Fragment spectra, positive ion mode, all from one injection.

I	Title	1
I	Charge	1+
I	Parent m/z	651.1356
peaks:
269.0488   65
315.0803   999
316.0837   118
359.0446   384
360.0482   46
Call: Unassigned. RT 22 s.

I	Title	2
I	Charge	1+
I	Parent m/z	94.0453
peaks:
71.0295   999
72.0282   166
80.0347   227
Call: No confident match or formula. RT 30 s.

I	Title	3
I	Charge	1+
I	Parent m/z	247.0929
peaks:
72.0812   515 C4H10N+
84.0446   217 C4H6NO+
85.0286   165 C4H5O2+
102.0552   164 C4H8NO2+
114.0554   155 C5H8NO2+
116.0710   224 C5H10NO2+
118.0867   492 C5H12NO2+
132.0661   718 C5H10NO3+
160.0607   999 C6H10NO4+ (loss of C3H5NO2)
184.0976   140
Call: The ion is C9H15N2O6+. Estimated probability 1.00. RT 32 s.
Possible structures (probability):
O=C(O)CN(CO)CCN(CC(=O)O)CC(=O)O as [M+H-H2O]+: 30%
C=[N+](CCN(CC(=O)O)CC(=O)O)CC(=O)O as [M]+: 9%
other: 61%

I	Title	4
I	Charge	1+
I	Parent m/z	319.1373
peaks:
115.0370   85 C3H8NaO3+
227.0894   999 C9H16NaO5+ (loss of C3H8O3)
228.0927   114
319.1368   738 precursor
Call: Ion C12H24NaO8+, likely [M+Na]+ of C12H24O8; structure open. Estimated probability 0.93. RT 33 s.

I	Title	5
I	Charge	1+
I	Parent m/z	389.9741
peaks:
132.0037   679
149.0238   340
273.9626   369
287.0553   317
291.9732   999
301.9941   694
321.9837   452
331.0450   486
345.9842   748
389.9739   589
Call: Not annotated. RT 34 s.

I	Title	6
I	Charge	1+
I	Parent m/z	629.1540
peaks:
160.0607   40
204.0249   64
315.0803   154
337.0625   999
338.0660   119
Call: No annotation. RT 35 s.

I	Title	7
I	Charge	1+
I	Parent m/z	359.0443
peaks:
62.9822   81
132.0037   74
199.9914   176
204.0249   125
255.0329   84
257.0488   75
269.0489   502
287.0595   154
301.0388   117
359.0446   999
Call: No confident match or formula. RT 37 s.

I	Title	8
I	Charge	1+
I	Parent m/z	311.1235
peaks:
84.0446   326 C4H6NO+
123.0444   195 C7H7O2+
130.0504   146 C5H8NO3+
136.0763   833 C8H10NO+
147.0445   149 C9H7O2+
164.9209   130
165.0550   999 C9H9O3+
180.0885   349
182.0819   862 C9H12NO3+
311.1228   236 precursor
Call: Level 3: C14H18N2O6 | [M+H]+ | Glutamyltyrosine or isomer | NC(CCC(O)=NC(Cc1ccc(O)cc1)C(=O)O)C(=O)O. RT 38 s.

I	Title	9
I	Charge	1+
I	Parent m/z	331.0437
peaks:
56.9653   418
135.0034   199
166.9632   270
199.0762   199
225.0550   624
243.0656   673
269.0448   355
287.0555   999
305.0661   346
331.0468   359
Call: Unassigned. RT 44 s.

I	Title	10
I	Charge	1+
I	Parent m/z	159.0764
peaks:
72.0812   286 C4H10N+ (loss of C2HNO3)
72.9375   365
90.9768   602
102.0552   397 C4H8NO2+ (loss of C2H3NO)
113.9641   823
129.0664   999 C5H9N2O2+ (loss of CH2O)
131.9748   388
132.0661   488 C5H10NO3+ (loss of HCN)
141.0189   665
159.0767   848 precursor
Call: The ion is C6H11N2O3+. Estimated probability 0.92. RT 44 s.

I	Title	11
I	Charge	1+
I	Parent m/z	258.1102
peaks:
58.0656   69 C3H8N+
86.0966   69 C5H12N+
104.1072   999 C5H14NO+
125.0003   82 C2H6O4P+
172.9433   168
172.9528   81
190.9540   140
195.9596   127
213.9698   108
258.1105   144 precursor
Call: The ion is C8H21NO6P+. Class: Glycerophospholipids. Estimated probability 1.00. RT 47 s.

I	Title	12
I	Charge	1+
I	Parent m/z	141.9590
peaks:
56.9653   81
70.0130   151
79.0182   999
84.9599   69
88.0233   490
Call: Not annotated. RT 60 s.

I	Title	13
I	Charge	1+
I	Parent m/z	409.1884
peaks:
146.0605   174 C9H8NO+
188.0713   999 C11H10NO2+
189.0748   111
205.0978   268 C11H13N2O2+
Call: The ion is C22H25N4O4+. Estimated probability 0.99. RT 61 s.
Possible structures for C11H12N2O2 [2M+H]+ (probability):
Tryptophan, NC(Cc1c[nH]c2ccccc12)C(=O)O: 30%
other: 70%

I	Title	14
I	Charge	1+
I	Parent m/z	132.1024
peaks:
72.9375   75
79.0182   72
86.0966   999 C5H12N+ (loss of CH2O2)
87.1000   62
88.0044   150
88.0234   136
89.0021   73
90.0551   114 C3H8NO2+ (loss of C3H6)
97.0098   84
113.9641   51
Call: Ion C6H14NO2+, likely [M+H]+ of C6H13NO2; structure open. Estimated probability 0.95. RT 67 s.
Possible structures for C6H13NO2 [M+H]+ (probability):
Leucine, CC(C)CC(N)C(=O)O: 24%
Isoleucine, CCC(C)C(N)C(=O)O: 8%
Norleucine, CCCCC(N)C(=O)O: 3%
other: 65%

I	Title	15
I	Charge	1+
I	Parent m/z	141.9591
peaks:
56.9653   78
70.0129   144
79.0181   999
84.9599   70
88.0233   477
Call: No confident match or formula. RT 74 s.

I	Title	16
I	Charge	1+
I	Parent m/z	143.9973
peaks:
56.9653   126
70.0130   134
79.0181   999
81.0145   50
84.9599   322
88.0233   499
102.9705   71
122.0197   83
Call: Unknown. RT 84 s.

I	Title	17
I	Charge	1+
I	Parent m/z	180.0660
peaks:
56.9653   392
70.9422   61
97.9915   162
105.0338   999 C7H5O+ (loss of C2H5NO2)
106.0371   89
111.9687   146
112.9671   44
116.0023   113
129.9795   68
157.9741   57
Call: The ion is C9H10NO3+. Estimated probability 0.99. RT 86 s.

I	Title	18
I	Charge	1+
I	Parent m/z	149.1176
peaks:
59.0497   818 C3H7O+ (loss of C4H10O2)
73.0651   999 C4H9O+ (loss of C3H8O2)
74.0685   45
87.0042   119
113.9641   45
128.0197   67
Call: Ion C7H17O3+, likely [M+H]+ of C7H16O3; structure open. Estimated probability 0.94. RT 87 s.
Possible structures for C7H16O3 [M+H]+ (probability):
1-(1-methoxypropan-2-yloxy)propan-2-ol, COCC(C)OCC(C)O: 13%
2-(2-methoxypropoxy)propan-1-ol, COC(C)COC(C)CO: 5%
other: 82%

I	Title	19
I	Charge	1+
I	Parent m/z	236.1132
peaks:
57.0340   108 C3H5O+
90.9768   42
102.0552   110
159.0655   999 C7H11O4+ (loss of C2H7NO2)
160.0689   76
172.9529   59
172.9780   102
Call: [M+NH4]+ of C9H14O6: triacetin, CC(=O)OCC(COC(C)=O)OC(C)=O. Estimated probability 0.91. RT 94 s.
Possible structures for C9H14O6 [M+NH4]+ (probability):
triacetin, CC(=O)OCC(COC(C)=O)OC(C)=O: 91%
other: 9%

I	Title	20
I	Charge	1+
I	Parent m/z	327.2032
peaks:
89.0599   999 C4H9O2+
133.0865   475 C6H13O3+
177.1127   88 C8H17O4+
208.8837   61
226.8938   91
240.9104   102
254.8890   63
264.8729   161
282.8842   114
Call: [M+H]+ of C14H30O8: heptaethylene glycol, OCCOCCOCCOCCOCCOCCOCCO. Estimated probability 0.91. RT 107 s.
Possible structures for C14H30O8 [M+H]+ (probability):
heptaethylene glycol, OCCOCCOCCOCCOCCOCCOCCO: 91%
other: 9%

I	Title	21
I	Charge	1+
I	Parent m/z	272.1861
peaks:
58.0657   999 C3H8N+
81.0701   74 C6H9+
84.0810   53 C5H10N+
84.9599   49
115.0393   46 C5H7O3+
123.1173   232 C9H15+
140.1440   90 C9H18N+
232.9286   112
250.9392   54
272.1860   841 precursor
Call: Ion C14H26NO4+, likely [M+H]+ of C14H25NO4; structure open. Estimated probability 0.93. RT 110 s.
Possible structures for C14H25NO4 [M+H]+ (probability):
COC(=O)CCC(=O)OC1CC(C)(C)NC(C)(C)C1: 25%
CC1(C)CC(OC(=O)CCCC(=O)O)CC(C)(C)N1: 23%
CC(CC(=O)OC1CC(C)(C)NC(C)(C)C1)C(=O)O: 4%
other: 48%

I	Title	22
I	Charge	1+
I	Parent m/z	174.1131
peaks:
86.0966   999 C5H12N+ (loss of C3H4O3)
88.0217   322
125.0030   314
128.1075   375 C7H14NO+ (loss of CH2O2)
130.0327   248
130.0505   216 C5H8NO3+ (loss of C3H8)
132.1025   190 C6H14NO2+ (loss of C2H2O)
134.0276   187
145.0977   217
151.9372   213
Call: Ion C8H16NO3+, likely [M+H]+ of C8H15NO3; structure open. Estimated probability 0.94. RT 111 s.
Possible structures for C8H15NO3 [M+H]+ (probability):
N-acetyl-l-leucine, CC(=O)NC(CC(C)C)C(=O)O: 18%
N-Acetyl-allo-isoleucine, CCC(C)C(NC(C)=O)C(=O)O: 12%
N-acetyl-d-norleucine, CCCCC(NC(C)=O)C(=O)O: 4%
other: 66%

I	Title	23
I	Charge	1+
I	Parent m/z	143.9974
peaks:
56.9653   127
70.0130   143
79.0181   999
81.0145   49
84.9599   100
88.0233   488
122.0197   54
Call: Unassigned. RT 115 s.

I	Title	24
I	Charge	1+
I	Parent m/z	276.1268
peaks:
93.0701   266 C7H9+
117.0702   149 C9H9+
121.0653   245 C8H9O+
135.0810   800 C9H11O+
153.0915   185 C9H13O2+
163.0756   999 C10H11O2+
181.0865   840 C10H13O3+ (loss of C2H9NOS)
182.0901   115
199.0974   492 C10H15O4+ (loss of C2H7NS)
259.1003   470 C12H19O4S+ (loss of NH3)
Call: Ion C12H22NO4S+, likely [M+NH4]+ of C12H18O4S; structure open. Estimated probability 0.93. RT 122 s.

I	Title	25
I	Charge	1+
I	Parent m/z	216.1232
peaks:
76.0396   334 C2H6NO2+
81.0701   464 C6H9+
86.0967   134 C5H12N+
95.0857   217 C7H11+
99.0806   999 C6H11O+
102.0552   197 C4H8NO2+
151.9380   320
176.9725   357
198.1134   140 C10H16NO3+ (loss of H2O)
216.1235   172 precursor
Call: The ion is C10H18NO4+. Class: Carboxylic acids and derivatives. Estimated probability 0.97. RT 122 s.

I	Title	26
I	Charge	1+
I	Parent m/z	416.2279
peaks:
81.0701   182 C6H9+
84.0810   120 C5H10N+
102.0916   138 C5H12NO+
123.1173   556 C9H15+
145.0500   227 C6H9O4+
159.0654   271 C7H11O4+
202.1083   948 C9H16NO4+
203.1117   121
216.1235   999 C10H18NO4+
416.2284   564 precursor
Call: Ion C20H34NO8+, likely [M+H]+ of C20H33NO8; structure open. Estimated probability 0.95. RT 128 s.

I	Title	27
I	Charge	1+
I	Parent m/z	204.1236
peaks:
60.0813   154 C3H10N+
85.0286   999 C4H5O2+
86.0966   435 C5H12N+
130.0505   195 C5H8NO3+ (loss of C4H10O)
138.0556   56 C7H8NO2+ (loss of C2H10O2)
145.0501   154 C6H9O4+ (loss of C3H9N)
146.0605   197
158.1178   314 C8H16NO2+ (loss of CH2O2)
188.0713   282
204.1237   375 precursor
Call: The ion is C9H18NO4+. Estimated probability 1.00. RT 130 s.

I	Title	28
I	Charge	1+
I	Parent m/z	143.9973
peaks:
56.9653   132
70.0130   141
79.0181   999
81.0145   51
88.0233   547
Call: No annotation. RT 140 s.

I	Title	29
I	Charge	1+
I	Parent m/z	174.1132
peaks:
58.0657   310 C3H8N+
86.0966   999 C5H12N+ (loss of C3H4O3)
88.0217   625
102.0553   436 C4H8NO2+ (loss of C4H8O)
125.0030   221
130.0327   555
130.0505   473 C5H8NO3+ (loss of C3H8)
132.1024   246 C6H14NO2+ (loss of C2H2O)
145.0977   714
151.9375   236
Call: Ion C8H16NO3+, likely [M+H]+ of C8H15NO3; structure open. Estimated probability 0.92. RT 156 s.
Possible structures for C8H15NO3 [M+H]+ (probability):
N-acetyl-l-leucine, CC(=O)NC(CC(C)C)C(=O)O: 22%
N-Acetyl-allo-isoleucine, CCC(C)C(NC(C)=O)C(=O)O: 12%
N-acetyl-d-norleucine, CCCCC(NC(C)=O)C(=O)O: 4%
other: 62%

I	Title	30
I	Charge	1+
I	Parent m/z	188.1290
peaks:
76.0396   622 C2H6NO2+
84.9600   62
85.1014   67 C6H13+
88.9527   63
95.0857   999 C7H11+ (loss of C2H7NO3)
96.0889   77
100.1122   109 C6H14N+ (loss of C3H4O3)
102.0552   237 C4H8NO2+ (loss of C5H10O)
113.0964   105 C7H13O+ (loss of C2H5NO2)
166.9880   69
Call: Ion C9H18NO3+, likely [M+H]+ of C9H17NO3; structure open. Estimated probability 0.96. RT 162 s.
Possible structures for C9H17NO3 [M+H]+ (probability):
N-Heptanoylglycine, CCCCCCC(=O)NCC(=O)O: 46%
4-methylhexanoylglycine, CCC(C)CCC(=O)NCC(=O)O: 14%
CC(C)CCCC(=O)NCC(=O)O (in silico): 4%
other: 36%

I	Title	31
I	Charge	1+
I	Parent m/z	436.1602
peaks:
85.0287   150 C4H5O2+
107.0494   645 C7H7O+
113.0236   104 C5H5O3+
123.0445   917 C7H7O2+
133.0653   362 C9H9O+
141.0189   213 C6H5O4+
147.0445   146 C9H7O2+
243.1019   999 C15H15O3+
244.1052   213
308.1045   228 C19H16O4+•
Call: Ion C21H26NO9+, likely [M+NH4]+ of C21H22O9; structure open. Estimated probability 0.98. RT 165 s.
Possible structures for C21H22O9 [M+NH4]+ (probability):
Equol 7-O-glucuronide, O=C(O)C1OC(Oc2ccc3c(c2)OCC(c2ccc(O)cc2)C3)C(O)C(O)C1O: 27%
Equol 4'-O-glucuronide, O=C(O)C1OC(Oc2ccc(C3COc4cc(O)ccc4C3)cc2)C(O)C(O)C1O: 9%
other: 64%

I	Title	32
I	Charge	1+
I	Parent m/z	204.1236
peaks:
60.0813   176 C3H10N+
85.0286   999 C4H5O2+
126.0556   170 C6H8NO2+ (loss of C3H10O2)
130.0505   240 C5H8NO3+ (loss of C4H10O)
138.0556   116 C7H8NO2+ (loss of C2H10O2)
139.9828   223
145.0500   127 C6H9O4+ (loss of C3H9N)
146.0605   158
188.0714   183
204.1236   350 precursor
Call: The ion is C9H18NO4+. Estimated probability 0.98. RT 167 s.

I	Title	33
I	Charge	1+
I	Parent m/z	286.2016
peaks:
60.0813   98 C3H10N+
85.0286   999 C4H5O2+
86.0318   58
125.0966   45 C8H13O+
227.1279   102 C12H19O4+ (loss of C3H9N)
240.9107   47
286.2017   359 precursor
Call: The ion is C15H28NO4+. Estimated probability 1.00. RT 173 s.

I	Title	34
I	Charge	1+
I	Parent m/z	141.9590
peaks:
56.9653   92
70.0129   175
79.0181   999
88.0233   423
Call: Unknown. RT 174 s.

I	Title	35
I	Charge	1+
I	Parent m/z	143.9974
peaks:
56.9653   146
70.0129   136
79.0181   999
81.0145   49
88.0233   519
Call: Not annotated. RT 178 s.

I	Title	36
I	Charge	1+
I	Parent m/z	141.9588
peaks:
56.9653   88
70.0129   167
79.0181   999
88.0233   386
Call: Not annotated. RT 185 s.

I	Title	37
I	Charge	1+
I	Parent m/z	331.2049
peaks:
97.0109   97 C5H5S+
109.1015   70 C8H13+
210.1859   999 C13H24NO+
211.1893   135
251.1464   103 C15H23OS+ (loss of CH8N2O2)
268.1730   219 C15H26NOS+ (loss of CH5NO2)
286.1843   42 C15H28NO2S+ (loss of CH3NO)
314.1784   158 C16H28NO3S+ (loss of NH3)
331.2054   453 precursor
Call: The ion is C16H31N2O3S+. Class: Carboxylic acids and derivatives. Estimated probability 0.96. RT 187 s.

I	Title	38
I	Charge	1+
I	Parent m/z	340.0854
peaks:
58.0657   42
80.9481   52
107.0495   385 C7H7O+
123.0445   914 C7H7O2+
133.0653   518 C9H9O+
243.1020   999 C15H15O3+ (loss of H3NO3S)
244.1051   194
298.0255   98
323.0590   125 C15H15O6S+ (loss of NH3)
Call: Ion C15H18NO6S+, likely [M+NH4]+ of C15H14O6S; structure open. Estimated probability 0.97. RT 189 s.
Possible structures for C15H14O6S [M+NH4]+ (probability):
O=S(=O)(O)Oc1ccc(C2COc3cc(O)ccc3C2)cc1: 24%
O=S(=O)(O)Oc1cccc(C2COc3cc(O)ccc3C2)c1 (in silico): 3%
O=S(=O)(O)Oc1ccc2c(c1)OCC(c1ccc(O)cc1)C2 (in silico): 3%
other: 70%

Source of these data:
Sample origin: Mus musculus
Mass spectrometer: Q Exactive
Study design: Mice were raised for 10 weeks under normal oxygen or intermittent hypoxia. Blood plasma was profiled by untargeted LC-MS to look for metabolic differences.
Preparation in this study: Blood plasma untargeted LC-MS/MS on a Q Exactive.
This injection: material: blood plasma; time: 10 weeks
Dataset: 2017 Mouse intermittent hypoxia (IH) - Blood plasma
